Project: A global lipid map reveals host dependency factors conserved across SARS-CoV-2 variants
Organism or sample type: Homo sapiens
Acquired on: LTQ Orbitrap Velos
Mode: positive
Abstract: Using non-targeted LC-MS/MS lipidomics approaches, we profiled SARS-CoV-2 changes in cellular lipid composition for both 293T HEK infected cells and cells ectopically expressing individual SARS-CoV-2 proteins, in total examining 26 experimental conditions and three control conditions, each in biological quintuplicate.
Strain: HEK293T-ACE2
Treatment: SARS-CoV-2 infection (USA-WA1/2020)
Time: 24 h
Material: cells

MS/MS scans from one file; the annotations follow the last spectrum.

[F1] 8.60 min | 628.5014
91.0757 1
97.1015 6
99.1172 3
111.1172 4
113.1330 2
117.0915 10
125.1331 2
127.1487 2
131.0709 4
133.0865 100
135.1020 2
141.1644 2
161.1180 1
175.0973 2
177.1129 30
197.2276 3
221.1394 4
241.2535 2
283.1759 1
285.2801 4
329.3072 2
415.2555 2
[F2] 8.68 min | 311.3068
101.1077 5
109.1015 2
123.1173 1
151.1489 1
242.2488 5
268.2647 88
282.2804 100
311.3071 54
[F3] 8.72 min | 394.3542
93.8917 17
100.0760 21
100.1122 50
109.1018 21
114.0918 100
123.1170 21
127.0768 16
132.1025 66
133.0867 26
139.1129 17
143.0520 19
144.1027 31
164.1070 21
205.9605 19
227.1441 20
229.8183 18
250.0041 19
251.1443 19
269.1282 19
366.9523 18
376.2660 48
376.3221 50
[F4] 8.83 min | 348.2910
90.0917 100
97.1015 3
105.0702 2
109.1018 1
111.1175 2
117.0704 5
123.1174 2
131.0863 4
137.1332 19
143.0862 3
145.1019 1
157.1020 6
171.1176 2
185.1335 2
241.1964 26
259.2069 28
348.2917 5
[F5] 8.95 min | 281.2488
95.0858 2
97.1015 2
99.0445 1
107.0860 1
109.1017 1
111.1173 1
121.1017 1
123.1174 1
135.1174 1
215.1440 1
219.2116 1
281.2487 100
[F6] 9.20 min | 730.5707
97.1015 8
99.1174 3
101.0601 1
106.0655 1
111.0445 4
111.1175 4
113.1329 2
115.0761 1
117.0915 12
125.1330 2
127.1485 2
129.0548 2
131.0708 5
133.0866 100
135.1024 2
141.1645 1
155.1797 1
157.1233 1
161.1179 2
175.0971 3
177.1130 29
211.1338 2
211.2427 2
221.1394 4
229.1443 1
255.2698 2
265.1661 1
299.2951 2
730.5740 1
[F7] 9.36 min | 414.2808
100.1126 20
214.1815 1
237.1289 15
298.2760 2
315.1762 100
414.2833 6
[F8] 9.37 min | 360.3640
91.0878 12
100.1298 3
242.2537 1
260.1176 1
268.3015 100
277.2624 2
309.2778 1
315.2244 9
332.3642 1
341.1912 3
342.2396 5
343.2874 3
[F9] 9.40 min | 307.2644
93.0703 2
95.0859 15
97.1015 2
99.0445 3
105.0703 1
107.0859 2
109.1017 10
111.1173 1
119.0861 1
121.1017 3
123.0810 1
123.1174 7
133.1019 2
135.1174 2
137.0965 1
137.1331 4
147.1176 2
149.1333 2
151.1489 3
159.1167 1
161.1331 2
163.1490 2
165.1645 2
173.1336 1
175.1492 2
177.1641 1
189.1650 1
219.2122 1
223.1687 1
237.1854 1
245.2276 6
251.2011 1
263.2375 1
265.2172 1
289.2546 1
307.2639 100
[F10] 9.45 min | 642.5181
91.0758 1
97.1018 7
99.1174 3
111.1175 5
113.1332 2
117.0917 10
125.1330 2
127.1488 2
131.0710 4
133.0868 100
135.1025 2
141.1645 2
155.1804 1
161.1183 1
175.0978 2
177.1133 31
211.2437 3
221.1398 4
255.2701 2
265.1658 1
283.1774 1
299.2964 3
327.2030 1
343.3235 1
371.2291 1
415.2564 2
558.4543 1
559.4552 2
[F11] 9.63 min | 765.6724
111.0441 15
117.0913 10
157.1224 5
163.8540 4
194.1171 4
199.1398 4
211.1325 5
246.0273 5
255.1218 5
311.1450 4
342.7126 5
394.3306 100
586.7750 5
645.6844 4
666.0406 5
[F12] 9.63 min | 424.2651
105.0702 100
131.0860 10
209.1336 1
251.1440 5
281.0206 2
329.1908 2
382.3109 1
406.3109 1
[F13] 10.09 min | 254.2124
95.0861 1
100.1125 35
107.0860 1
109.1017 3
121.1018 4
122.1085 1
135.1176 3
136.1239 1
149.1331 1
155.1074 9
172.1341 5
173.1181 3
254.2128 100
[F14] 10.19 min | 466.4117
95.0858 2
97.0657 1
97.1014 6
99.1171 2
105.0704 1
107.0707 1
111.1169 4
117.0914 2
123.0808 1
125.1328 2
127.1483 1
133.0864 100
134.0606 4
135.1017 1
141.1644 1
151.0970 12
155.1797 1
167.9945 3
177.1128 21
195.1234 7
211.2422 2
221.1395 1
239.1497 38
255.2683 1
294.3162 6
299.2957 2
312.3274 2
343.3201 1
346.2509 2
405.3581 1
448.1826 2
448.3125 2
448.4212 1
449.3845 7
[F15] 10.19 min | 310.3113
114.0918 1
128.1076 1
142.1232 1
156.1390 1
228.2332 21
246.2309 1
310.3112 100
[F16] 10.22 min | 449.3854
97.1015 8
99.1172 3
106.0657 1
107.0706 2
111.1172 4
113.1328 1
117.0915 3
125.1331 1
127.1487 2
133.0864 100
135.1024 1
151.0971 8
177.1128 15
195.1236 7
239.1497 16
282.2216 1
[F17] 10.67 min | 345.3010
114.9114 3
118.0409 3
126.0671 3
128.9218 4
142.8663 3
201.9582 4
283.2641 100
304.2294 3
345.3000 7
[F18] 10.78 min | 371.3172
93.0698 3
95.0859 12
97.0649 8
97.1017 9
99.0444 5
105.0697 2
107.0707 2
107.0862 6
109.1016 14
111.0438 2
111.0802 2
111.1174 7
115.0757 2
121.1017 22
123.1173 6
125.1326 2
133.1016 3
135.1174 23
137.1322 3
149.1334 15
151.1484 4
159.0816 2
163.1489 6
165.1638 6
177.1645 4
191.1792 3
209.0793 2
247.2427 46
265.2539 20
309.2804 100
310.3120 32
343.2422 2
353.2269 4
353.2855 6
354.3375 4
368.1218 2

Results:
F1 (628.5014): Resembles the [M+NH4]+ spectrum of Polidocanol (CCCCCCCCCCCCOCCOCCOCCOCCOCCOCCOCCOCCOCCO, m/z 600.4681); the precursor differs by +C2H4. So [M+NH4]+ of C32H66O10. Probably C2H4 more (chain two carbons longer, or two methyls); the site is not known. The formula is firmer than the structure.
Peak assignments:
  91.0757: C4H11O2+
  97.1015: C7H13+
  99.1172: C7H15+
  111.1172: C8H15+
  113.1330: C8H17+
  117.0915: C6H13O2+
  125.1331: C9H17+
  127.1487: C9H19+
  131.0709: C6H11O3+
  133.0865: C6H13O3+
  135.1020: C6H15O3+
  141.1644: C10H21+
  161.1180: C8H17O3+
  175.0973: C8H15O4+
  177.1129: C8H17O4+
  197.2276: C14H29+
  221.1394: C10H21O5+
  241.2535: C16H33O+
  283.1759: C12H27O7+
  285.2801: C18H37O2+
  329.3072: C20H41O3+
  415.2555: C18H39O10+
F2 (311.3068): Likely formula C19H38N2O ([M+H]+, ion C19H39N2O+).
Peak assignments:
  101.1077: C5H13N2+
  242.2488: C15H32NO+ (loss of C4H7N)
  268.2647: C17H34NO+ (loss of C2H5N)
  282.2804: C18H36NO+ (loss of CH3N)
  311.3071: precursor
F3 (394.3542): Ion formula C21H48NO5+; adduct and structure open. Another ion of the same compound would help confirm this. Confidence 0.93.
Peak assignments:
  109.1018: C8H13+
  123.1170: C9H15+
  127.0768: C7H11O2+
  139.1129: C9H15O+
F4 (348.2910): Ion formula probably C22H38NO2+.
Peak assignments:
  90.0917: C4H12NO+
  117.0704: C9H9+
  137.1332: C10H17+
  157.1020: C12H13+
  259.2069: C18H27O+ (loss of C4H11NO)
  348.2917: precursor
F5 (281.2488): Ion formula C18H33O2+; adduct and structure open. Confidence 0.98.
Peak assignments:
  95.0858: C7H11+
  97.1015: C7H13+
  99.0445: C5H7O2+
  107.0860: C8H11+
  109.1017: C8H13+
  111.1173: C8H15+
  121.1017: C9H13+
  123.1174: C9H15+
  135.1174: C10H15+
  219.2116: C16H27+ (loss of C2H6O2)
  281.2487: precursor
F6 (730.5707): Likely formula C37H76O12 ([M+NH4]+, ion C37H80NO12+). Confidence 0.91.
Possible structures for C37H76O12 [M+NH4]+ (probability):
  CCCCCCCCCCCCCCCOCCOCCOCCOCCOCCOCCOCCOCCOCCOCCOCCO, p=51%
  something else, p=49%
Peak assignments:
  97.1015: C7H13+
  111.1175: C8H15+
  117.0915: C6H13O2+
  131.0708: C6H11O3+
  133.0866: C6H13O3+
  177.1130: C8H17O4+
  730.5740: precursor
F7 (414.2808): Likely formula C29H35NO ([M+H]+, ion C29H36NO+). Likely class: Benzene and substituted derivatives. Confidence 0.98.
Peak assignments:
  100.1126: C6H14N+
  237.1289: C17H17O+
  315.1762: C23H23O+ (loss of C6H13N)
  414.2833: precursor
F8 (360.3640): Cetalkonium, CCCCCCCCCCCCCCCC[N+](C)(C)Cc1ccccc1 or a close isomer (C25H46N, [M]+).
Possible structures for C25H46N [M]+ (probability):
  Cetalkonium, CCCCCCCCCCCCCCCC[N+](C)(C)Cc1ccccc1, p=33%
  something else, p=67%
Peak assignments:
  268.3015: C18H38N+ (loss of C7H8)
F9 (307.2644): Ion formula C20H35O2+; adduct and structure open.
Peak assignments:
  93.0703: C7H9+
  95.0859: C7H11+
  97.1015: C7H13+
  99.0445: C5H7O2+
  105.0703: C8H9+
  107.0859: C8H11+
  109.1017: C8H13+
  111.1173: C8H15+
  119.0861: C9H11+
  121.1017: C9H13+
  123.0810: C8H11O+
  123.1174: C9H15+
  133.1019: C10H13+
  135.1174: C10H15+
  137.0965: C9H13O+
  137.1331: C10H17+
  147.1176: C11H15+
  149.1333: C11H17+
  151.1489: C11H19+
  159.1167: C12H15+
  161.1331: C12H17+
  163.1490: C12H19+
  165.1645: C12H21+
  175.1492: C13H19+
  177.1641: C13H21+
  189.1650: C14H21+
  219.2122: C16H27+ (loss of C4H8O2)
  237.1854: C15H25O2+ (loss of C5H10)
  245.2276: C18H29+ (loss of C2H6O2)
  251.2011: C16H27O2+ (loss of C4H8)
  263.2375: C18H31O+ (loss of C2H4O)
  265.2172: C17H29O2+ (loss of C3H6)
  289.2546: C20H33O+ (loss of H2O)
  307.2639: precursor
F10 (642.5181): Likely formula C33H68O10 ([M+NH4]+, ion C33H72NO10+). Likely class: Organooxygen compounds. Confidence 0.99.
Possible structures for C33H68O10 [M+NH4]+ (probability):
  CCCCCCCCCCCCCCCOCCOCCOCCOCCOCCOCCOCCOCCOCCO, p=30%
  CCCCCCCCC(C)CCCCCOCCOCCOCCOCCOCCOCCOCCOCCOCCO (in silico), p=3%
  something else, p=67%
Peak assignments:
  97.1018: C7H13+
  111.1175: C8H15+
  117.0917: C6H13O2+
  133.0868: C6H13O3+
  177.1133: C8H17O4+
  221.1398: C10H21O5+
F11 (765.6724): Likely formula C22H45NO3 ([2M+Na]+, ion C44H90N2NaO6+). Another ion of the same compound would help confirm this. Confidence 0.92.
Peak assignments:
  111.0441: C6H7O2+
  117.0913: C6H13O2+
  157.1224: C9H17O2+
  255.1218: C11H20NaO5+
  394.3306: C22H45NNaO3+
F12 (424.2651): Ion formula C30H34NO+; adduct and structure open.
Possible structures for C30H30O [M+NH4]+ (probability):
  2,4,5-tris(1-phenylethyl)phenol, CC(c1ccccc1)c1cc(C(C)c2ccccc2)c(C(C)c2ccccc2)cc1O, p=23%
  2,3,6-tris(1-phenylethyl)phenol, CC(c1ccccc1)c1ccc(C(C)c2ccccc2)c(C(C)c2ccccc2)c1O, p=14%
  2,4,6-tris(1-phenylethyl)phenol, CC(c1ccccc1)c1cc(C(C)c2ccccc2)c(O)c(C(C)c2ccccc2)c1, p=8%
  2,3,5-tris(1-phenylethyl)phenol, CC(c1ccccc1)c1cc(O)c(C(C)c2ccccc2)c(C(C)c2ccccc2)c1, p=5%
  3,4,5-tris(1-phenylethyl)phenol, CC(c1ccccc1)c1cc(O)cc(C(C)c2ccccc2)c1C(C)c1ccccc1, p=4%
  something else, p=46%
Peak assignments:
  105.0702: C8H9+
  131.0860: C10H11+
  251.1440: C18H19O+
F13 (254.2124): Ion formula C15H28NO2+; adduct and structure open.
Peak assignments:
  100.1125: C6H14N+
  109.1017: C8H13+
  121.1018: C9H13+
  135.1176: C10H15+
  155.1074: C9H15O2+ (loss of C6H13N)
  172.1341: C9H18NO2+ (loss of C6H10)
  254.2128: precursor
F14 (466.4117): Likely formula C25H52O6 ([M+NH4]+, ion C25H56NO6+).
Possible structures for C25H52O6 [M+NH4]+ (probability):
  CCCCCCCCCCCCCCCOCCOCCOCCOCCOCCO, p=44%
  something else, p=56%
Peak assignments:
  97.1014: C7H13+
  151.0970: C6H15O4+
  195.1234: C8H19O5+
  239.1497: C10H23O6+
  449.3845: C25H53O6+ (loss of NH3)
F15 (310.3113): Ion formula probably C20H40NO+. Another ion of the same compound would help confirm this.
Peak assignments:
  228.2332: C14H30NO+ (loss of C6H10)
  310.3112: precursor
F16 (449.3854): Level 3: related to the [M+H]+ ion of Laureth-5, CCCCCCCCCCCCOCCOCCOCCOCCOCCO, with +C3H6 (+42.0470 Da). Likely C25H52O6, observed as [M+H]+. Treat the relationship as a lead only.
Peak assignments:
  97.1015: C7H13+
  99.1172: C7H15+
  111.1172: C8H15+
  113.1328: C8H17+
  117.0915: C6H13O2+
  127.1487: C9H19+
  151.0971: C6H15O4+
  195.1236: C8H19O5+
  239.1497: C10H23O6+
F17 (345.3010): Ion formula C20H41O4+; adduct and structure open. Confidence 0.93.
Possible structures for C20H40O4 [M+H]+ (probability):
  2-(2-hydroxyethoxy)ethyl hexadecanoate, CCCCCCCCCCCCCCCC(=O)OCCOCCO, p=30%
  14-(1-hydroxyethoxy)-3,3,14-trimethylpentadecanoic acid, CC(O)OC(C)(C)CCCCCCCCCCC(C)(C)CC(=O)O, p=5%
  something else, p=65%
Peak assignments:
  283.2641: C18H35O2+ (loss of C2H6O2)
  345.3000: precursor
F18 (371.3172): Likely formula C22H42O4 ([M+H]+, ion C22H43O4+). Confidence 0.98.
Possible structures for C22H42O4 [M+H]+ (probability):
  2-(2-hydroxyethoxy)ethyl (Z)-octadec-9-enoate, CCCCCCCCC=CCCCCCCCC(=O)OCCOCCO, p=48%
  something else, p=52%
Peak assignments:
  95.0859: C7H11+
  97.0649: C6H9O+
  97.1017: C7H13+
  99.0444: C5H7O2+
  107.0862: C8H11+
  109.1016: C8H13+
  111.1174: C8H15+
  121.1017: C9H13+
  123.1173: C9H15+
  135.1174: C10H15+
  149.1334: C11H17+
  151.1484: C11H19+
  163.1489: C12H19+
  165.1638: C12H21+
  265.2539: C18H33O+
  309.2804: C20H37O2+ (loss of C2H6O2)
